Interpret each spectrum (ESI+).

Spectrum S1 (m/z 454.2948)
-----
195.035 | 137
271.155 | 342
296.292 | 42
313.274 | 999 <C19H37O3+>
397.296 | 418
414.326 | 184
414.353 | 53
454.292 | 239 <C21H45NO7P+ (precursor)>
-----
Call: Fragments are those of a lysophosphatidylethanolamine. Mass fits LPE 16:0, C21H44NO7P, as [M+H]+. Retention time: 1.6 min.

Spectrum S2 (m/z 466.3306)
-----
269.004 | 17
294.315 | 391 <C20H40N+>
311.016 | 21
312.326 | 173 <C20H42NO+>
371.056 | 18
392.296 | 31
413.324 | 21
423.289 | 16
448.320 | 130 <C23H47NO5P+>
466.330 | 999 <C23H49NO6P+ (precursor)>
-----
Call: Ion C23H49NO6P+, likely [M+H]+ of C23H48NO6P; structure open. Retention time: 2.8 min.

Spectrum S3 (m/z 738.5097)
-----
311.259 | 126 <C19H35O3+>
597.487 | 999 <C39H65O4+>
718.540 | 52
738.507 | 598 <C41H73NO8P+ (precursor)>
-----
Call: Level 3: PE 36:5 | C41H72NO8P | [M+H]+. Retention time: 5.8 min.

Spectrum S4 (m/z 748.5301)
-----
184.073 | 999 <C5H15NO4P+>
185.075 | 148
186.077 | 65
359.258 | 256 <C23H35O3+>
361.274 | 364 <C23H37O3+>
388.261 | 234
390.277 | 164
607.509 | 258 <C41H67O3+>
746.209 | 43
746.572 | 553
-----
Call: Tentative composition C43H75NO7P+. Retention time: 6.4 min.

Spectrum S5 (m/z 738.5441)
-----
203.178 | 18
280.299 | 20 <C19H38N+>
311.257 | 19 <C19H35O3+>
361.274 | 390 <C23H37O3+>
378.278 | 247
484.282 | 31 <C25H43NO6P+>
597.526 | 118 <C40H69O3+>
688.528 | 77 <C38H75NO7P+>
720.537 | 18
738.545 | 999 <C42H77NO7P+ (precursor)>
-----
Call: Ion C42H77NO7P+, likely [M+H]+ of C42H76NO7P; structure open. Likely class: Glycerophospholipids. Retention time: 6.9 min.

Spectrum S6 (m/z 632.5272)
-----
243.210 | 42 <C18H27+>
261.220 | 80 <C18H29O+>
335.258 | 342 <C21H35O3+>
337.274 | 592 <C21H37O3+>
429.373 | 180 <C29H49O2+>
597.488 | 476 <C39H65O4+>
615.499 | 999 <C39H67O5+>
632.526 | 719 <C39H70NO5+ (precursor)>
-----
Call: diacylglycerol; DG 18:2_18:3; C39H66O5; [M+NH4]+. Retention time: 6.9 min.

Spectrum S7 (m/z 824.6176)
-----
184.073 | 186 <C5H15NO4P+>
679.567 | 15
820.622 | 113
822.013 | 14
824.617 | 999 <C47H87NO8P+ (precursor)>
-----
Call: The ion is C47H87NO8P+. Retention time: 7.1 min.

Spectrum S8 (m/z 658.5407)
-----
203.179 | 48 <C15H23+>
269.226 | 78 <C20H29+>
287.237 | 121 <C20H31O+>
311.258 | 48 <C19H35O3+>
337.274 | 979 <C21H37O3+>
361.273 | 185 <C23H37O3+>
387.289 | 40 <C25H39O3+>
623.504 | 150 <C41H67O4+>
635.540 | 408
641.514 | 433 <C41H69O5+>
658.541 | 999 <C41H72NO5+ (precursor)>
-----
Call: Head-group and chain ions give diacylglycerol: DG 18:2_20:4, C41H68O5, [M+NH4]+. Retention time: 7.2 min.

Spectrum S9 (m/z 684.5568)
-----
263.238 | 41 <C18H31O+>
313.253 | 74 <C22H33O+>
337.276 | 999
339.290 | 49 <C21H39O3+>
387.291 | 231 <C25H39O3+>
599.505 | 499 <C39H67O4+>
617.513 | 263 <C39H69O5+>
634.540 | 118 <C39H72NO5+>
649.519 | 102 <C43H69O4+>
667.532 | 361 <C43H71O5+>
684.559 | 661 <C43H74NO5+ (precursor)>
-----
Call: The ion is C43H74NO5+. Retention time: 7.3 min.

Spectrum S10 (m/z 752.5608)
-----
203.180 | 36 <C15H23+>
269.228 | 33
294.317 | 38 <C20H40N+>
307.301 | 39
361.275 | 742 <C23H37O3+>
392.294 | 537
484.284 | 81 <C25H43NO6P+>
579.537 | 78 <C37H71O4+>
611.541 | 297 <C41H71O3+>
734.551 | 53 <C43H77NO6P+>
752.560 | 999 <C43H79NO7P+ (precursor)>
-----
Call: [M+H]+ of PE O-38:5, C43H78NO7P. Retention time: 7.3 min.

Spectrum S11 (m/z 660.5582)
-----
203.179 | 79 <C15H23+>
269.227 | 118 <C20H29+>
287.237 | 204 <C20H31O+>
313.273 | 118 <C19H37O3+>
339.290 | 999 <C21H39O3+>
361.274 | 248 <C23H37O3+>
387.290 | 77 <C25H39O3+>
625.519 | 267 <C41H69O4+>
643.530 | 514 <C41H71O5+>
660.556 | 796 <C41H74NO5+ (precursor)>
-----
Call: diacylglycerol; DG 18:1_20:4; C41H70O5; [M+NH4]+. Retention time: 7.6 min.

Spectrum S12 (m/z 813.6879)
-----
184.073 | 500 <C5H15NO4P+>
605.550 | 70
746.605 | 999
813.677 | 701 <C47H94N2O6P+ (precursor)>
-----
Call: SM 42:2;O2, C47H93N2O6P, [M+H]+; sphingomyelin by its class-specific fragments. Retention time: 7.6 min.

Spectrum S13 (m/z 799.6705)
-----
184.074 | 230 <C5H15NO4P+>
294.316 | 13 <C20H40N+>
307.299 | 9 <C21H39O+>
389.307 | 231
392.294 | 76
639.568 | 47
658.587 | 91 <C39H81NO4P+>
762.578 | 9
780.593 | 208
799.667 | 999 <C46H92N2O6P+ (precursor)>
-----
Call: sphingomyelin; SM 41:2;O2; C46H91N2O6P; [M+H]+. Retention time: 7.7 min.

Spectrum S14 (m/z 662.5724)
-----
203.180 | 103 <C15H23+>
269.227 | 157 <C20H29+>
287.238 | 256 <C20H31O+>
341.306 | 999 <C21H41O3+>
361.275 | 288 <C23H37O3+>
627.536 | 285 <C41H71O4+>
643.530 | 84
645.546 | 420 <C41H73O5+>
662.572 | 528 <C41H76NO5+ (precursor)>
-----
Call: diacylglycerol; DG 18:0_20:4; C41H72O5; [M+NH4]+. Retention time: 8.1 min.

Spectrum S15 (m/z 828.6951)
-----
184.073 | 84
264.269 | 130 <C18H34N+>
618.620 | 48 <C41H80NO2+>
630.621 | 286 <C42H80NO2+>
632.634 | 42 <C42H82NO2+>
648.630 | 279 <C42H82NO3+>
810.684 | 999 <C48H92NO8+>
828.696 | 801 <C48H94NO9+ (precursor)>
-----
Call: The ion is C48H94NO9+. Retention time: 8.2 min.

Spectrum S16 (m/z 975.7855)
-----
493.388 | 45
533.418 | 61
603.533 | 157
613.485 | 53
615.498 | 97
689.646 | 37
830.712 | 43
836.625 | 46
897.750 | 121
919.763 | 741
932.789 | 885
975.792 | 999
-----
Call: Unassigned. Retention time: 8.9 min.

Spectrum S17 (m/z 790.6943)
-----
263.237 | 34 <C18H31O+>
491.410 | 502 <C31H55O4+>
493.425 | 625 <C31H57O4+>
517.426 | 27 <C33H57O4+>
519.441 | 394 <C33H59O4+>
545.457 | 96 <C35H61O4+>
547.473 | 144 <C35H63O4+>
549.488 | 36 <C35H65O4+>
573.488 | 326 <C37H65O4+>
575.505 | 45 <C37H67O4+>
577.519 | 31 <C37H69O4+>
601.519 | 594 <C39H69O4+>
769.635 | 81
773.668 | 123 <C49H89O6+>
788.194 | 25
790.692 | 999 <C49H92NO6+ (precursor)>
-----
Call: triacylglycerol; TG 46:3; C49H88O6; [M+NH4]+. Retention time: 9.5 min.

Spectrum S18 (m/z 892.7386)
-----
261.221 | 15 <C18H29O+>
337.274 | 20 <C21H37O3+>
545.456 | 21 <C35H61O4+>
571.472 | 32 <C37H63O4+>
573.486 | 21 <C37H65O4+>
577.517 | 27 <C37H69O4+>
578.523 | 14
579.528 | 14
591.497 | 23 <C37H67O5+>
593.511 | 28 <C37H69O5+>
595.473 | 250 <C39H63O4+>
597.488 | 257 <C39H65O4+>
599.504 | 131 <C39H67O4+>
618.518 | 14
619.526 | 32 <C39H71O5+>
621.490 | 15 <C41H65O4+>
623.503 | 21 <C41H67O4+>
649.519 | 11 <C43H69O4+>
857.709 | 30
864.749 | 33 <C56H98NO5+>
875.716 | 211 <C57H95O6+>
889.915 | 17
892.741 | 999 <C57H98NO6+ (precursor)>
-----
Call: Level 3: TG 54:8 | C57H94O6 | [M+NH4]+. Retention time: 9.6 min.

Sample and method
Organism: Rattus norvegicus
Preparation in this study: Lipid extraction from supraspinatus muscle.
Study design: Rats received bilateral rotator cuff tears of the supraspinatus muscle. Muscle lipidomes were profiled at 0, 10, 30 and 60 days after surgery to follow changes over time.
Sample metadata: health: rotator cuff tear; material: supraspinatus muscle; time: 30 days after surgery; setting: right shoulder
Study: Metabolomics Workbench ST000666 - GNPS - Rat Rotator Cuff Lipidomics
